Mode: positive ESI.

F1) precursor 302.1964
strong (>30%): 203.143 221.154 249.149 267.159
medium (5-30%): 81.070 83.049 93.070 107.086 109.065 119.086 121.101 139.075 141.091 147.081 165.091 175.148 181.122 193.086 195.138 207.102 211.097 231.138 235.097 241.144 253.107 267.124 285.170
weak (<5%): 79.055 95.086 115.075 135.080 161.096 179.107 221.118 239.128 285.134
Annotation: Composition C15H28NO5+; not identified further. (p = 1.00). Observed at 5.6 min.
Fragment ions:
- m/z 79.055 C6H7+
- m/z 81.070 C6H9+
- m/z 83.049 C5H7O+
- m/z 93.070 C7H9+
- m/z 95.086 C7H11+
- m/z 107.086 C8H11+
- m/z 109.065 C7H9O+
- m/z 115.075 C6H11O2+
- m/z 119.086 C9H11+
- m/z 121.101 C9H13+
- m/z 135.080 C9H11O+
- m/z 139.075 C8H11O2+
- m/z 141.091 C8H13O2+
- m/z 147.081 C10H11O+
- m/z 161.096 C11H13O+
- m/z 165.091 C10H13O2+
- m/z 175.148 C13H19+
- m/z 181.122 C11H17O2+
- m/z 195.138 C12H19O2+
- m/z 203.143 C14H19O+
- m/z 207.102 C12H15O3+
- m/z 221.118 C13H17O3+
- m/z 221.154 C14H21O2+
- m/z 231.138 C15H19O2+
- m/z 239.128 C13H19O4+
- m/z 241.144 C13H21O4+
- m/z 249.149 C15H21O3+
- m/z 267.159 C15H23O4+
- m/z 285.170 C15H25O5+

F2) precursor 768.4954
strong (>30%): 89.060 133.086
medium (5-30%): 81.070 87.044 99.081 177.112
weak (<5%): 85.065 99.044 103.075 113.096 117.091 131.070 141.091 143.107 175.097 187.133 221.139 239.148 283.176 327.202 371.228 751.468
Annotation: Likely formula C34H70O17 ([M+NH4]+, ion C34H74NO17+). Class: Organooxygen compounds. (p = 0.92). Observed at 5.6 min.
Fragment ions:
- m/z 81.070 C6H9+
- m/z 87.044 C4H7O2+
- m/z 89.060 C4H9O2+
- m/z 99.081 C6H11O+
- m/z 131.070 C6H11O3+
- m/z 133.086 C6H13O3+
- m/z 143.107 C8H15O2+
- m/z 177.112 C8H17O4+
Chance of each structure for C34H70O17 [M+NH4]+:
- CCC(CO)(COCCOCCOCCOCCOCCOCCOCCO)COCCOCCOCCOCCOCCOCCOCCO (in silico) 0.07
- CCC(COCCOCCOCCOCCO)(COCCOCCOCCOCCOCCO)COCCOCCOCCOCCOCCO (in silico) 0.04
- other 0.89

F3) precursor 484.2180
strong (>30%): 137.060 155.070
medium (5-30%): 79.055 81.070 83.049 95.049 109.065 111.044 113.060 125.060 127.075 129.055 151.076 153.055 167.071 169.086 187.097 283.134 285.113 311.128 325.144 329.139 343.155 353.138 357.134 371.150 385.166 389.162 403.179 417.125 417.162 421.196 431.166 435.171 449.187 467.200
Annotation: Likely formula C23H30O10 ([M+NH4]+, ion C23H34NO10+). (p = 0.95). Observed at 5.7 min.
Fragment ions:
- m/z 79.055 C6H7+
- m/z 81.070 C6H9+
- m/z 83.049 C5H7O+
- m/z 95.049 C6H7O+
- m/z 109.065 C7H9O+
- m/z 111.044 C6H7O2+
- m/z 113.060 C6H9O2+
- m/z 125.060 C7H9O2+
- m/z 127.075 C7H11O2+
- m/z 129.055 C6H9O3+
- m/z 137.060 C8H9O2+
- m/z 151.076 C9H11O2+
- m/z 153.055 C8H9O3+
- m/z 155.070 C8H11O3+
- m/z 167.071 C9H11O3+
- m/z 169.086 C9H13O3+
- m/z 187.097 C9H15O4+
- m/z 325.144 C20H21O4+
- m/z 343.155 C20H23O5+
- m/z 353.138 C21H21O5+
- m/z 357.134 C20H21O6+
- m/z 371.150 C21H23O6+
- m/z 385.166 C22H25O6+
- m/z 421.196 C18H31NO10+•

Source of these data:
Source given for the study: Ocean Environmental Samples
Instrument: Q Exactive
Sample: method: Q Exactive
Title: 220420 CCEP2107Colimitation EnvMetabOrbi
